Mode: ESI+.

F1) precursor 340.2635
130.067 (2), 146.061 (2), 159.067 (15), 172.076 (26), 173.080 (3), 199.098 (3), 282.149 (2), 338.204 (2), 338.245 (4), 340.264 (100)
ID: Ion C23H34NO+, likely [M+H]+ of C23H33NO; structure open. Likely class: Quinolines and derivatives. Confidence 0.93. It comes off at 8.9 min.
Ranked candidates for C23H33NO [M+H]+: CCCCC=CCCCCCCCCc1cc(=O)c2ccccc2[nH]1 (in silico): 0.14 | not listed: 0.86
Fragment ions: 340.264 = C23H34NO+ (precursor) | 172.076 = C11H10NO+ | 146.061 = C9H8NO+ | 130.067 = C9H8N+

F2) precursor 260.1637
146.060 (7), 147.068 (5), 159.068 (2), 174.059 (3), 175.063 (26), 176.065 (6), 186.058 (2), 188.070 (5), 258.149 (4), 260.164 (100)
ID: Ion C16H22NO2+, likely [M+H]+ of C16H21NO2; structure open. Confidence 0.77. It comes off at 9.1 min.
Ranked candidates for C16H21NO2 [M+H]+: 2-heptyl-3-hydroxy-4(1H)-Quinolone, CCCCCCCc1nc2ccccc2c(O)c1O: 0.13 | not listed: 0.87
Fragment ions: 260.164 = C16H22NO2+ (precursor) | 188.070 = C11H10NO2+ | 146.060 = C9H8NO+

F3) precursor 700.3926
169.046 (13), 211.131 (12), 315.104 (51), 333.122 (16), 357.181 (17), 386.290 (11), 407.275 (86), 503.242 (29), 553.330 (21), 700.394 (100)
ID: No annotation. It comes off at 8.5 min.

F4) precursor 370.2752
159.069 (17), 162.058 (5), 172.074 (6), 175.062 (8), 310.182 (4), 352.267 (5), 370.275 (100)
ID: Ion formula probably C24H36NO2+. Likely class: Quinolines and derivatives. Confidence 0.73. It comes off at 9.3 min.
Ranked candidates for C24H35NO2 [M+H]+: CCCCC=CCCCCCCCCCc1cc(=O)c2ccccc2n1O (in silico): 0.15 | not listed: 0.85
Fragment ions: 370.275 = C24H36NO2+ (precursor) | 352.267 = C24H34NO+ | 172.074 = C11H10NO+

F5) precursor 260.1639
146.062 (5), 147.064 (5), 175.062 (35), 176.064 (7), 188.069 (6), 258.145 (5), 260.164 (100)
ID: C16H21NO2, seen as [M+H]+. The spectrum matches 2-heptyl-3-hydroxy-4(1H)-Quinolone, CCCCCCCc1[nH]c2ccccc2c(=O)c1O (MSI level 2). Class: Quinolines and derivatives. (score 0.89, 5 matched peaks). It comes off at 10.6 min.
Fragment ions: 260.164 = C16H22NO2+ (precursor) | 188.069 = C11H10NO2+ from *CCc1[nH]c2ccccc2c(=O)c1O

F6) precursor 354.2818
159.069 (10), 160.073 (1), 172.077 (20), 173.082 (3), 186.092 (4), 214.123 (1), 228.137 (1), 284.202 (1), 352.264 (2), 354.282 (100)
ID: Ion C24H36NO+, likely [M+H]+ of C24H35NO; structure open. Likely class: Quinolines and derivatives. Confidence 0.99. It comes off at 9.3 min.
Ranked candidates for C24H35NO [M+H]+: CCCCCCCCC=CCCCCCc1cc(=O)c2ccccc2[nH]1 (in silico): 0.12 | not listed: 0.88
Fragment ions: 354.282 = C24H36NO+ (precursor) | 284.202 = C19H26NO+ | 228.137 = C15H18NO+ | 214.123 = C14H16NO+ | 186.092 = C12H12NO+ | 172.077 = C11H10NO+

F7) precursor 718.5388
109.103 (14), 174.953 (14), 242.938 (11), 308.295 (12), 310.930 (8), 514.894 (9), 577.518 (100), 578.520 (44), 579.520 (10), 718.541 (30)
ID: PE 34:1, C39H76NO8P, [M+H]+; phosphatidylethanolamine by its class-specific fragments. It comes off at 11.7 min.
Fragment ions: 718.541 = C39H77NO8P+ (precursor) | 577.518 = C37H69O4+ | 308.295 = C20H38NO+

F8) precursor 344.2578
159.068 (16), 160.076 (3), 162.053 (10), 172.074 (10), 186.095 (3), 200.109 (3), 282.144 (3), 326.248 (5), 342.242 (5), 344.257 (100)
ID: Ion C22H34NO2+, likely [M+H]+ of C22H33NO2; structure open. Likely class: Quinolines and derivatives. Confidence 0.93. It comes off at 9.1 min.
Ranked candidates for C22H33NO2 [M+H]+: 1-hydroxy-2-tridecylquinolin-4-one, CCCCCCCCCCCCCc1cc(=O)c2ccccc2n1O: 0.40 | 2-dodecyl-1-hydroxy-3-methylquinolin-4-one, CCCCCCCCCCCCc1c(C)c(=O)c2ccccc2n1O: 0.05 | 3-dodecyl-1-hydroxy-2-methylquinolin-4-one, CCCCCCCCCCCCc1c(C)n(O)c2ccccc2c1=O: 0.04 | not listed: 0.51
Fragment ions: 344.257 = C22H34NO2+ (precursor) | 326.248 = C22H32NO+ | 172.074 = C11H10NO+ | 160.076 = C10H10NO+

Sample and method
Listed for the study as a whole: Pseudomonas, Stenotrophomonas, Achromobacter
Acquired on: maXis
Health: cystic fibrosis lung isolate
Material: bacterial culture
Title: MicrobialIsolates CFlungs
MassIVE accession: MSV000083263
